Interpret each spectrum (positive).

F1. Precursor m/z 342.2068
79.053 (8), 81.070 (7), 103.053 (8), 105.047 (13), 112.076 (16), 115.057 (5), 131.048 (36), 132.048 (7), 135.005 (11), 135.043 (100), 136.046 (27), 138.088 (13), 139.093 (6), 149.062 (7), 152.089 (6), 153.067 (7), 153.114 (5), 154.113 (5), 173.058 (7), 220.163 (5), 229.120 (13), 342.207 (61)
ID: Ion formula C21H28NO3+; adduct and structure open. Likely class: Benzodioxoles. (p = 0.97). RT = 3.9 min

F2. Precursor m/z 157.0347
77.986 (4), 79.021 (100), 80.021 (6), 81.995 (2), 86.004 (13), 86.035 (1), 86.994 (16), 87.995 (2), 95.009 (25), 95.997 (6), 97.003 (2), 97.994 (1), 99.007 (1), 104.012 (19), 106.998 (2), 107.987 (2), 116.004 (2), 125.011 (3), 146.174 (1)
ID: Ion formula C4H13O2S2+; adduct and structure open. (p = 0.97). RT = 7.9 min

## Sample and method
MS platform: Maxis II HD Bruker q-TOF
Run details: run type: standard
Dataset: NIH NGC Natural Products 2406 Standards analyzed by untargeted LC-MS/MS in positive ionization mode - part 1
Keywords: Natural Products, NIH, Standards, Spectral libraries, Pure compounds
MassIVE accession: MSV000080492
